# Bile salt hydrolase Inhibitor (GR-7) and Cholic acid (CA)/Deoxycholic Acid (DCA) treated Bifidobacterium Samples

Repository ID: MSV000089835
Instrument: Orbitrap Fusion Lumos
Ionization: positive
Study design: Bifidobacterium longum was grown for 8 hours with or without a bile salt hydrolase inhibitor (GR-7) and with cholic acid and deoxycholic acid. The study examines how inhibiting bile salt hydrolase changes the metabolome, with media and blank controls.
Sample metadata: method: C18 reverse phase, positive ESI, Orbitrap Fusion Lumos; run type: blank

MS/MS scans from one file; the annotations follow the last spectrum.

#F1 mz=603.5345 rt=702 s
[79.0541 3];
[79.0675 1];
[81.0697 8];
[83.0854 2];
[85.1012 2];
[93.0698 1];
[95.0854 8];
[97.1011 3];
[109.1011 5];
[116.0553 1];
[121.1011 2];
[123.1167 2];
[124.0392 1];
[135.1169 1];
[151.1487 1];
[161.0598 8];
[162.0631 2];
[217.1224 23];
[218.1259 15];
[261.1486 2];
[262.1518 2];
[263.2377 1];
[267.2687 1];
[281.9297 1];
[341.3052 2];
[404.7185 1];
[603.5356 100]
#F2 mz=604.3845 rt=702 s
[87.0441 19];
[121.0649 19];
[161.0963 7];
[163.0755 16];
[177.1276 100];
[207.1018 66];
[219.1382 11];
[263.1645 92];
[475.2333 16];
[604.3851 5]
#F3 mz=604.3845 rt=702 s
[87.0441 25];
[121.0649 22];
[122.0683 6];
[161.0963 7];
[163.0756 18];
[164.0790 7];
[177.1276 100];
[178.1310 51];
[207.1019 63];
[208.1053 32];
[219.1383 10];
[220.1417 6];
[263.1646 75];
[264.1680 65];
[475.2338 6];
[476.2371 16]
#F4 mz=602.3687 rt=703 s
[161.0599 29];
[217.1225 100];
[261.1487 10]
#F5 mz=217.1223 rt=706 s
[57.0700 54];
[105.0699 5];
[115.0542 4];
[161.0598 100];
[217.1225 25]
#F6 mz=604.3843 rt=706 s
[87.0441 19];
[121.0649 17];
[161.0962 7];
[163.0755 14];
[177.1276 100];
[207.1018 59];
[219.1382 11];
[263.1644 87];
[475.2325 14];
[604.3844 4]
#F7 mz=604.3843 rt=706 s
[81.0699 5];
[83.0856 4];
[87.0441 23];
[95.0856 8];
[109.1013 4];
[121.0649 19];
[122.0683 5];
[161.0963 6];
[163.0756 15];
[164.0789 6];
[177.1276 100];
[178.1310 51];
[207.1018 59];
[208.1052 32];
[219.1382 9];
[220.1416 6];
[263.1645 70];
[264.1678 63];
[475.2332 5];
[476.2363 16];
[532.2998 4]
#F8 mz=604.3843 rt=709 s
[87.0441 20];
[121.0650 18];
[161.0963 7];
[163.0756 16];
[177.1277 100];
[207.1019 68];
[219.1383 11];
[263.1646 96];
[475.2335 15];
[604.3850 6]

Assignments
F1 (603.5345): Ion C39H71O4+, likely [M+H-H2O]+ of C39H72O5; structure open. Likely class: Glycerolipids.
Peak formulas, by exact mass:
  603.5356 C39H71O4+ precursor
  341.3052 C21H41O3+
  267.2687 C18H35O+
  263.2377 C18H31O+
  261.1486 C16H21O3+
  217.1224 C14H17O2+
  161.0598 C10H9O2+
  151.1487 C11H19+
  135.1169 C10H15+
  123.1167 C9H15+
  121.1011 C9H13+
  109.1011 C8H13+
  97.1011 C7H13+
  95.0854 C7H11+
  93.0698 C7H9+
  85.1012 C6H13+
  83.0854 C6H11+
  81.0697 C6H9+
  79.0541 C6H7+
F2 (604.3845): Cc1cc(CCC(=O)OCCOCCOCCOC(=O)CCc2cc(C)c(O)c(C(C)(C)C)c2)cc(C(C)(C)C)c1O or a close isomer (C34H50O8, [M+NH4]+). Likely class: Benzene and substituted derivatives.
Chance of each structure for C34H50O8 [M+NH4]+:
  0.45 Cc1cc(CCC(=O)OCCOCCOCCOC(=O)CCc2cc(C)c(O)c(C(C)(C)C)c2)cc(C(C)(C)C)c1O
  0.55 other
Peak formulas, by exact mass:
  604.3851 C34H54NO8+ precursor
  475.2333 C26H35O8+
  263.1645 C16H23O3+
  219.1382 C14H19O2+
  207.1018 C12H15O3+
  177.1276 C12H17O+
  163.0755 C10H11O2+
  161.0963 C11H13O+
  121.0649 C8H9O+
  87.0441 C4H7O2+
F3 (604.3845): Cc1cc(CCC(=O)OCCOCCOCCOC(=O)CCc2cc(C)c(O)c(C(C)(C)C)c2)cc(C(C)(C)C)c1O or a close isomer (C34H50O8, [M+NH4]+). Likely class: Benzene and substituted derivatives.
Chance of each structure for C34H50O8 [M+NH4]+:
  0.45 Cc1cc(CCC(=O)OCCOCCOCCOC(=O)CCc2cc(C)c(O)c(C(C)(C)C)c2)cc(C(C)(C)C)c1O
  0.55 other
Peak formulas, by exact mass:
  263.1646 C16H23O3+
  219.1383 C14H19O2+
  207.1019 C12H15O3+
  177.1276 C12H17O+
  163.0756 C10H11O2+
  161.0963 C11H13O+
  121.0649 C8H9O+
  87.0441 C4H7O2+
F4 (602.3687): Best ion formula, uncertain: C34H52NO8+.
Peak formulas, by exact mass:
  261.1487 C16H21O3+
  217.1225 C14H17O2+
  161.0599 C10H9O2+
F5 (217.1223): Composition C14H17O2+; not identified further.
Peak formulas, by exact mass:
  217.1225 C14H17O2+ precursor
  161.0598 C10H9O2+
  115.0542 C9H7+
  105.0699 C8H9+
  57.0700 C4H9+
F6 (604.3843): Cc1cc(CCC(=O)OCCOCCOCCOC(=O)CCc2cc(C)c(O)c(C(C)(C)C)c2)cc(C(C)(C)C)c1O or a close isomer (C34H50O8, [M+NH4]+). Likely class: Benzene and substituted derivatives.
Chance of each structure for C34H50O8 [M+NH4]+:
  0.45 Cc1cc(CCC(=O)OCCOCCOCCOC(=O)CCc2cc(C)c(O)c(C(C)(C)C)c2)cc(C(C)(C)C)c1O
  0.55 other
Peak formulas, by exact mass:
  604.3844 C34H54NO8+ precursor
  475.2325 C26H35O8+
  263.1644 C16H23O3+
  219.1382 C14H19O2+
  207.1018 C12H15O3+
  177.1276 C12H17O+
  163.0755 C10H11O2+
  161.0962 C11H13O+
  121.0649 C8H9O+
  87.0441 C4H7O2+
F7 (604.3843): Cc1cc(CCC(=O)OCCOCCOCCOC(=O)CCc2cc(C)c(O)c(C(C)(C)C)c2)cc(C(C)(C)C)c1O or a close isomer (C34H50O8, [M+NH4]+). Likely class: Benzene and substituted derivatives.
Chance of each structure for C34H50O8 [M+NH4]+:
  0.44 Cc1cc(CCC(=O)OCCOCCOCCOC(=O)CCc2cc(C)c(O)c(C(C)(C)C)c2)cc(C(C)(C)C)c1O
  0.56 other
Peak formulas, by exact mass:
  475.2332 C26H35O8+
  263.1645 C16H23O3+
  219.1382 C14H19O2+
  207.1018 C12H15O3+
  177.1276 C12H17O+
  163.0756 C10H11O2+
  161.0963 C11H13O+
  121.0649 C8H9O+
  109.1013 C8H13+
  95.0856 C7H11+
  87.0441 C4H7O2+
  83.0856 C6H11+
  81.0699 C6H9+
F8 (604.3843): Cc1cc(CCC(=O)OCCOCCOCCOC(=O)CCc2cc(C)c(O)c(C(C)(C)C)c2)cc(C(C)(C)C)c1O or a close isomer (C34H50O8, [M+NH4]+). Likely class: Benzene and substituted derivatives.
Chance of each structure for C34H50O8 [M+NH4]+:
  0.45 Cc1cc(CCC(=O)OCCOCCOCCOC(=O)CCc2cc(C)c(O)c(C(C)(C)C)c2)cc(C(C)(C)C)c1O
  0.55 other
Peak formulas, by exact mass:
  604.3850 C34H54NO8+ precursor
  475.2335 C26H35O8+
  263.1646 C16H23O3+
  219.1383 C14H19O2+
  207.1019 C12H15O3+
  177.1277 C12H17O+
  163.0756 C10H11O2+
  161.0963 C11H13O+
  121.0650 C8H9O+
  87.0441 C4H7O2+
